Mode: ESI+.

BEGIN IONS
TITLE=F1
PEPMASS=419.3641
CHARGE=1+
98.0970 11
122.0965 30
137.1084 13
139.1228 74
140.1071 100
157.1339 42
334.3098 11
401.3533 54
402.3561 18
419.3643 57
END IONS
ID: Tentative composition C26H47N2O2+. Eluted at 8.7 min.
Annotated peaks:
419.3643 = C26H47N2O2+ precursor
401.3533 = C26H45N2O+ (loss of H2O)
334.3098 = C22H40NO+ (loss of C4H7NO)
157.1339 = C8H17N2O+
140.1071 = C8H14NO+
139.1228 = C8H15N2+
137.1084 = C8H13N2+
122.0965 = C8H12N+
98.0970 = C6H12N+

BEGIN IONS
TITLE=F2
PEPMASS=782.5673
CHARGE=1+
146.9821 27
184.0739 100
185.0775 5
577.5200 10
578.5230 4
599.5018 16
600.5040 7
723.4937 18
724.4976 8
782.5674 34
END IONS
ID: Composition C42H82NNaO8P+; not identified further. Eluted at 9.6 min.
Annotated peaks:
782.5674 = C42H82NNaO8P+ precursor
723.4937 = C39H73NaO8P+ (loss of C3H9N)
577.5200 = C37H69O4+
146.9821 = C2H5NaO4P+

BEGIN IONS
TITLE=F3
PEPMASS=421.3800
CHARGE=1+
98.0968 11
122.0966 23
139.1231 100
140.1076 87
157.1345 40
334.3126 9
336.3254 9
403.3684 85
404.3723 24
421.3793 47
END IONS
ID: Formula only (level 4): C26H48N2O2, [M+H]+. Eluted at 9.1 min.
Annotated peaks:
421.3793 = C26H49N2O2+ precursor
403.3684 = C26H47N2O+ (loss of H2O)
336.3254 = C22H42NO+ (loss of C4H7NO)
157.1345 = C8H17N2O+
140.1076 = C8H14NO+
139.1231 = C8H15N2+
122.0966 = C8H12N+
98.0968 = C6H12N+

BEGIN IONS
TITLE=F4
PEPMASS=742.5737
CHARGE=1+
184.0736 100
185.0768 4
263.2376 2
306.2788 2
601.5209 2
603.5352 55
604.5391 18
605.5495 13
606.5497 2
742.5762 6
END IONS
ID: [M+H]+ of PC O-34:3, C42H80NO7P (rule-based lipid annotation). Eluted at 9.3 min.
Annotated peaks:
742.5762 = C42H81NO7P+ precursor
605.5495 = C39H73O4+ (loss of C3H8NO3P)
603.5352 = C39H71O4+ (loss of C3H10NO3P)
184.0736 = C5H15NO4P+

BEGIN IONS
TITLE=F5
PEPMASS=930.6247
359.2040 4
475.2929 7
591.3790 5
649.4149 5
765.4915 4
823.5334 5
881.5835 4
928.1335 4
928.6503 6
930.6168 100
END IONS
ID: No annotation. Eluted at 11.3 min.

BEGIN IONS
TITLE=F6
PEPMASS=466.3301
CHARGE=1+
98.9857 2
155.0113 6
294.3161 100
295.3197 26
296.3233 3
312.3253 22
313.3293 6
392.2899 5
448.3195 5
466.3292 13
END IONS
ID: C23H49NO6P+; most likely C23H48NO6P as [M+H]+. No structure assigned. Class: Glycerophospholipids. Eluted at 7.8 min.
Annotated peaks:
466.3292 = C23H49NO6P+ precursor
448.3195 = C23H47NO5P+ (loss of H2O)
312.3253 = C20H42NO+ (loss of C3H7O5P)
294.3161 = C20H40N+ (loss of C3H9O6P)
155.0113 = C3H8O5P+
Possible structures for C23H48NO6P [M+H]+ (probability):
CCCCCCCCC=CCCCCCCCCNCCOP(=O)(O)OCC(O)CO (in silico), p=9%
none of these, p=91%

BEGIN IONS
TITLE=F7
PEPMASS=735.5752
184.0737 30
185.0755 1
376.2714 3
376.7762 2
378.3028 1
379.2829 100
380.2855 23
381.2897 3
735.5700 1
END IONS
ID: No annotation. Eluted at 8.6 min.

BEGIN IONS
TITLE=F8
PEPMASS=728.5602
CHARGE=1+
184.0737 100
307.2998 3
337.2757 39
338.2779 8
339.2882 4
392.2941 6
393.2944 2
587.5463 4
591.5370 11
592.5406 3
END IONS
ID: Composition C41H79NO7P+; not identified further. Class: Glycerophospholipids. Eluted at 9.9 min.
Annotated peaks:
591.5370 = C38H71O4+ (loss of C3H8NO3P)
184.0737 = C5H15NO4P+

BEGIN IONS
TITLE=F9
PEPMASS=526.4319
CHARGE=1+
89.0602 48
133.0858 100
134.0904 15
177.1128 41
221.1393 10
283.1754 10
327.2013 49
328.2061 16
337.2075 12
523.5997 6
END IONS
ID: C27H60NO8+; most likely C27H56O8 as [M+NH4]+. No structure assigned. Class: Organooxygen compounds. Eluted at 8.1 min.
Annotated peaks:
327.2013 = C14H31O8+ (loss of C13H29N)
283.1754 = C12H27O7+
Possible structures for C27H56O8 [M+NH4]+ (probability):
CCCCCCCCCCCCCOCCOCCOCCOCCOCCOCCOCCO, p=19%
CCCCCCCCCCCC(C)OCCOCCOCCOCCOCCOCCOCCO (in silico), p=10%
none of these, p=71%

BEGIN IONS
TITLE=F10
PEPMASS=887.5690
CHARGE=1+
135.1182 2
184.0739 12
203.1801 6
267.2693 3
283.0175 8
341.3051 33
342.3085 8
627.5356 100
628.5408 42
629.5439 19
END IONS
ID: C47H84O13P+; most likely C47H83O13P as [M+H]+. No structure assigned. Class: Glycerophospholipids. Eluted at 9.3 min.
Annotated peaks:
627.5356 = C41H71O4+
341.3051 = C21H41O3+
203.1801 = C15H23+
184.0739 = C9H12O4+•

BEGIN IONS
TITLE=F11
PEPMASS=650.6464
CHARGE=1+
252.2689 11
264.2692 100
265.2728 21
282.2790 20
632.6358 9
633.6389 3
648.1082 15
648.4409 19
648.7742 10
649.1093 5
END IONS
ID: Lipid: Cer 18:1;O2/24:0 (C42H83NO3, [M+H]+). Eluted at 11.4 min.
Annotated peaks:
632.6358 = C42H82NO2+ (loss of H2O)
282.2790 = C18H36NO+
264.2692 = C18H34N+
252.2689 = C17H34N+

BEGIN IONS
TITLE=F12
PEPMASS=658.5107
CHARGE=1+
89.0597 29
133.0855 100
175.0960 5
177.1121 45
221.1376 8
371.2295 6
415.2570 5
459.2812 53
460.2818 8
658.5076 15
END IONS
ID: C33H72NO11+; most likely C33H68O11 as [M+NH4]+. No structure assigned. Class: Organooxygen compounds. Eluted at 8.1 min.
Annotated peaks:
658.5076 = C33H72NO11+ precursor
459.2812 = C20H43O11+ (loss of C13H29N)
371.2295 = C16H35O9+
177.1121 = C8H17O4+
175.0960 = C8H15O4+
133.0855 = C6H13O3+
89.0597 = C4H9O2+
Possible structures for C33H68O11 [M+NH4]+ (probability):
CCCCCCCCCCCC(C)OCCOCCOCCOCCOCCOCCOCCOCCOCCOCCO, p=13%
C13-Alcohol-10-ethoxylate, CCCCCCCCCCCCCOCCOCCOCCOCCOCCOCCOCCOCCOCCOCCO, p=11%
none of these, p=76%

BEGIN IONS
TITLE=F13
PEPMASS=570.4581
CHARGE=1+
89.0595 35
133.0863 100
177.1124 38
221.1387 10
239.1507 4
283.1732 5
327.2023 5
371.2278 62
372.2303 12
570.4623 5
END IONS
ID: C29H64NO9+; most likely C29H60O9 as [M+NH4]+. No structure assigned. Class: Organooxygen compounds. Eluted at 8.1 min.
Annotated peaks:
570.4623 = C29H64NO9+ precursor
371.2278 = C16H35O9+ (loss of C13H29N)
327.2023 = C14H31O8+
221.1387 = C10H21O5+
177.1124 = C8H17O4+
133.0863 = C6H13O3+
89.0595 = C4H9O2+
Possible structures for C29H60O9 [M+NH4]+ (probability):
CCCCCCCCCCCC(C)OCCOCCOCCOCCOCCOCCOCCOCCO, p=26%
CCCCCCCCCCCCCOCCOCCOCCOCCOCCOCCOCCOCCO, p=14%
CCCCCCCCCCC(CC)OCCOCCOCCOCCOCCOCCOCCOCCO (in silico), p=4%
CCCCCCC(CCCCCC)OCCOCCOCCOCCOCCOCCOCCOCCO (in silico), p=3%
none of these, p=53%

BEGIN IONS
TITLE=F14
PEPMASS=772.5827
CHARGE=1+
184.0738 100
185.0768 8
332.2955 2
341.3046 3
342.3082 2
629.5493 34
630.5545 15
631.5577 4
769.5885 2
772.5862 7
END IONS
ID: Composition C43H83NO8P+; not identified further. Class: Glycerophospholipids. Eluted at 9.4 min.
Annotated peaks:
772.5862 = C43H83NO8P+ precursor
629.5493 = C41H73O4+ (loss of C2H10NO4P)
184.0738 = C5H15NO4P+

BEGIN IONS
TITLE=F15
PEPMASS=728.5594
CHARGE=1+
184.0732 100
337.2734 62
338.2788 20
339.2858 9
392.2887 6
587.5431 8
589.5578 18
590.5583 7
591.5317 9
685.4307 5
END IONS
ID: Composition C41H79NO7P+; not identified further. Class: Glycerophospholipids. Eluted at 10.4 min.
Annotated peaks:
589.5578 = C39H73O3+ (loss of C2H6NO4P)
337.2734 = C21H37O3+
184.0732 = C5H15NO4P+

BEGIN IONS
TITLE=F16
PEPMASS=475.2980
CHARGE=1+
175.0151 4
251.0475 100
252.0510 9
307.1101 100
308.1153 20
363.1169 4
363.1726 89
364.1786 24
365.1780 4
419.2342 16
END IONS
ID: C28H44O4P+; most likely C28H43O4P as [M+H]+. No structure assigned. Class: Organic phosphoric acids and derivatives. Eluted at 8.3 min.
Annotated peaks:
419.2342 = C24H36O4P+ (loss of C4H8)
363.1726 = C20H28O4P+ (loss of C8H16)
307.1101 = C16H20O4P+ (loss of C12H24)
251.0475 = C12H12O4P+
175.0151 = C6H8O4P+
Possible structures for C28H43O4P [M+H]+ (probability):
bis(2,4-ditert-butylphenyl) hydrogen phosphate, CC(C)(C)c1ccc(OP(=O)(O)Oc2ccc(C(C)(C)C)cc2C(C)(C)C)c(C(C)(C)C)c1, p=30%
bis(2,6-ditert-butylphenyl) hydrogen phosphate, CC(C)(C)c1cccc(C(C)(C)C)c1OP(=O)(O)Oc1c(C(C)(C)C)cccc1C(C)(C)C, p=7%
CC(C)(C)CC(C)(C)c1ccc(OP(=O)(O)Oc2ccc(C(C)(C)CC(C)(C)C)cc2)cc1, p=4%
bis(3,5-ditert-butylphenyl) hydrogen phosphate, CC(C)(C)c1cc(OP(=O)(O)Oc2cc(C(C)(C)C)cc(C(C)(C)C)c2)cc(C(C)(C)C)c1, p=3%
none of these, p=56%

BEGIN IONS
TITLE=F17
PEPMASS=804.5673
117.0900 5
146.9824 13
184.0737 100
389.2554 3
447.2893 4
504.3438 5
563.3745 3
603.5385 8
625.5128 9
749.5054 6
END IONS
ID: Unassigned. Eluted at 10.3 min.

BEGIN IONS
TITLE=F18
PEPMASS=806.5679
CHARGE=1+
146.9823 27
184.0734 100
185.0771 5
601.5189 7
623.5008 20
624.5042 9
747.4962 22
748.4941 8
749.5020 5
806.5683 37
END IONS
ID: C46H81NO8P+; most likely C46H80NO8P as [M+H]+. No structure assigned. Class: Glycerophospholipids. Eluted at 8.9 min.
Annotated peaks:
806.5683 = C46H81NO8P+ precursor
748.4941 = C42H71NO8P+ (loss of C4H10)
747.4962 = C43H72O8P+ (loss of C3H9N)
623.5008 = C34H72O7P+ (loss of C12H9NO)
601.5189 = C39H69O4+
184.0734 = C5H15NO4P+

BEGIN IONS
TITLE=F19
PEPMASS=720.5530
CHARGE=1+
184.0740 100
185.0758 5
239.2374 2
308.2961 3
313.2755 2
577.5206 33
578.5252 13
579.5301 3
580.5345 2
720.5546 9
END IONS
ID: Level 3: PC 31:0 | C39H78NO8P | [M+H]+. Only the total of carbons and double bonds is known. Eluted at 8.9 min.
Annotated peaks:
720.5546 = C39H79NO8P+ precursor
577.5206 = C37H69O4+ (loss of C2H10NO4P)
184.0740 = C5H15NO4P+

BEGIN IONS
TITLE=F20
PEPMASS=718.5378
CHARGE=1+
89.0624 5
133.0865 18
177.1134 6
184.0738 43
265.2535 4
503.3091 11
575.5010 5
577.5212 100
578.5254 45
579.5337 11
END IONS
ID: Composition C39H77NO8P+; not identified further. Eluted at 8.4 min.
Annotated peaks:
579.5337 = C37H71O4+ (loss of C2H6NO4P)
577.5212 = C37H69O4+ (loss of C2H8NO4P)
265.2535 = C18H33O+
184.0738 = C5H15NO4P+

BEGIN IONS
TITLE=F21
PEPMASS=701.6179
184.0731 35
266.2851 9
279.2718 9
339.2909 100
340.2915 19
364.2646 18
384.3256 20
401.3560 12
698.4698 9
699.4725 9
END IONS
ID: Unknown. Eluted at 9.6 min.

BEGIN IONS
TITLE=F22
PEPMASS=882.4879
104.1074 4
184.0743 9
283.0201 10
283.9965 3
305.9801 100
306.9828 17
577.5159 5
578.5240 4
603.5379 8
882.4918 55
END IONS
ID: No confident match or formula. Eluted at 10.4 min.

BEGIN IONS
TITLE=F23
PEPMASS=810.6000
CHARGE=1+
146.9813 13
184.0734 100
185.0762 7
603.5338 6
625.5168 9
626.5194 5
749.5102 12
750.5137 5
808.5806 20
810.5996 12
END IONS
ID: C46H85NO8P+; most likely C46H84NO8P as [M+H]+. No structure assigned. Class: Glycerophospholipids. Eluted at 10.7 min.
Annotated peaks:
810.5996 = C46H85NO8P+ precursor
625.5168 = C34H74O7P+ (loss of C12H11NO)
603.5338 = C39H71O4+
184.0734 = C5H15NO4P+

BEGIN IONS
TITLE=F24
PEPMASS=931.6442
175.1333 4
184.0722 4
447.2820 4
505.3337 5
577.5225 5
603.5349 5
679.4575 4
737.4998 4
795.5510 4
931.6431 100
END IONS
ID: Unassigned. Eluted at 11.2 min.

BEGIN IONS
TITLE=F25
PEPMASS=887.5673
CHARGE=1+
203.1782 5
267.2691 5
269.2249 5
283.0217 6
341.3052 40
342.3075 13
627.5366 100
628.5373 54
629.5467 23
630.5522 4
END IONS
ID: C47H84O13P+; most likely C47H83O13P as [M+H]+. No structure assigned. Eluted at 8.7 min.
Annotated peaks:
627.5366 = C41H71O4+
341.3052 = C21H41O3+
283.0217 = C8H12O9P+
267.2691 = C18H35O+

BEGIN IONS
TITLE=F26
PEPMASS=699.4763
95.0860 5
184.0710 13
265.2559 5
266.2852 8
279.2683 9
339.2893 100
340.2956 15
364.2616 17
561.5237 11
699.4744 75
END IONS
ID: Unknown. Eluted at 9.5 min.

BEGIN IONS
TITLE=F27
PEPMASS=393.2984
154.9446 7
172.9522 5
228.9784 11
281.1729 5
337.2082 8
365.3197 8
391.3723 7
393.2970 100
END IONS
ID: No confident match or formula. Eluted at 7.9 min.

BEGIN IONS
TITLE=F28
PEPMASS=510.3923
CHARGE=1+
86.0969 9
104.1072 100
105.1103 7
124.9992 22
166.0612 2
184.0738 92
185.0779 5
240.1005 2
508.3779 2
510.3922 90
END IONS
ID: Lipid LPC O-18:0 (C26H56NO6P, [M+H]+), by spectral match. Compound class: ether lysophosphatidylcholine. Eluted at 7.8 min.
Annotated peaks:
510.3922 = C26H57NO6P+ precursor
184.0738 = C5H15NO4P+
124.9992 = C2H6O4P+
104.1072 = C5H14NO+
86.0969 = C5H12N+

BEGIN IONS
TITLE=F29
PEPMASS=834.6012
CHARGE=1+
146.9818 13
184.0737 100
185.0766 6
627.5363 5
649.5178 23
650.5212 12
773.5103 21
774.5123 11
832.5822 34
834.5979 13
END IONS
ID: [M+H]+ of PC 40:6, C48H84NO8P. Eluted at 9.6 min.
Annotated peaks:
834.5979 = C48H85NO8P+ precursor
627.5363 = C41H71O4+
184.0737 = C5H15NO4P+

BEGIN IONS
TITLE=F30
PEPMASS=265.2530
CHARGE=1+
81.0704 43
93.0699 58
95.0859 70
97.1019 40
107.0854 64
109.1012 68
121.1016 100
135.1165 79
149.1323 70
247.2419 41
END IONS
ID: Composition C18H33O+; not identified further. Eluted at 7.7 min.
Annotated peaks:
247.2419 = C18H31+ (loss of H2O)
149.1323 = C11H17+ (loss of C7H16O)
135.1165 = C10H15+ (loss of C8H18O)
121.1016 = C9H13+ (loss of C9H20O)
109.1012 = C8H13+ (loss of C10H20O)
107.0854 = C8H11+ (loss of C10H22O)
97.1019 = C7H13+ (loss of C11H20O)
95.0859 = C7H11+ (loss of C11H22O)
93.0699 = C7H9+ (loss of C11H24O)
81.0704 = C6H9+ (loss of C12H24O)

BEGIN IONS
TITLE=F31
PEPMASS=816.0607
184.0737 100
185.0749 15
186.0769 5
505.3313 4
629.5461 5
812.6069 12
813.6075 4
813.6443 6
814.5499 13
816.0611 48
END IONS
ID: Unknown. Eluted at 10.3 min.

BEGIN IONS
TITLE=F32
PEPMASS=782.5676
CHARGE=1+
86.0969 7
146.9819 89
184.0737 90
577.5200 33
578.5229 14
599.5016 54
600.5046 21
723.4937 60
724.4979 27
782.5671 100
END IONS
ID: Composition C42H82NNaO8P+; not identified further. Class: Glycerophospholipids. Eluted at 10.2 min.
Annotated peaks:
782.5671 = C42H82NNaO8P+ precursor
723.4937 = C39H73NaO8P+ (loss of C3H9N)
577.5200 = C37H69O4+
146.9819 = C2H5NaO4P+
86.0969 = C5H12N+

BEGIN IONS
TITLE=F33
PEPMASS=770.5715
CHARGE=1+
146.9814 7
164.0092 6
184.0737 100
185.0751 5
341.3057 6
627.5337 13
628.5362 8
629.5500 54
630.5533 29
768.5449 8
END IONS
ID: Composition C43H81NO8P+; not identified further. Class: Glycerophospholipids. Eluted at 9.1 min.
Annotated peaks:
629.5500 = C41H73O4+ (loss of C2H8NO4P)
627.5337 = C41H71O4+ (loss of C2H10NO4P)
341.3057 = C21H41O3+
184.0737 = C5H15NO4P+

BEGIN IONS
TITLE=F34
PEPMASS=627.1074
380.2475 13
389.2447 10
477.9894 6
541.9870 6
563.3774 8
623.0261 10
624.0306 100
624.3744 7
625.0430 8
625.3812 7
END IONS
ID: Unknown. Eluted at 11.2 min.

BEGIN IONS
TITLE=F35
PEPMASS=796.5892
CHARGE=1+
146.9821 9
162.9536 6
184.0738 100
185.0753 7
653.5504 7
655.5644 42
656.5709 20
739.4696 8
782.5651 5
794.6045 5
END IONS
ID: Composition C45H83NO8P+; not identified further. Class: Glycerophospholipids. Eluted at 9.9 min.
Annotated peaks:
655.5644 = C43H75O4+ (loss of C2H8NO4P)
184.0738 = C5H15NO4P+

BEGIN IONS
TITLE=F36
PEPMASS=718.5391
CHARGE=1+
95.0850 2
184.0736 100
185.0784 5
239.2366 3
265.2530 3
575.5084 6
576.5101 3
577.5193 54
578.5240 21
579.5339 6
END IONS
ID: Composition C39H77NO8P+; not identified further. Eluted at 8.7 min.
Annotated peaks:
579.5339 = C37H71O4+ (loss of C2H6NO4P)
577.5193 = C37H69O4+ (loss of C2H8NO4P)
184.0736 = C5H15NO4P+

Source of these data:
Source given for the study: food metagenome
MS platform: maXis
Study design: Untargeted LC-MS/MS metabolomics of a plate of diverse complex food samples from the Global FoodOmics project. Each run is a different food item extracted with ethanol; no treatment comparison is designed.
Preparation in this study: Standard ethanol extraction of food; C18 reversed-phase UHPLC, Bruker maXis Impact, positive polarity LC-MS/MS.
Material: food
Extract: ethanol
Method: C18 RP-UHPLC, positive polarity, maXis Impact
Data set: GFOP - Food - Plate9 complex
Tags: Global FoodOmics, GFOP, food, complex, metabolome, microbiome
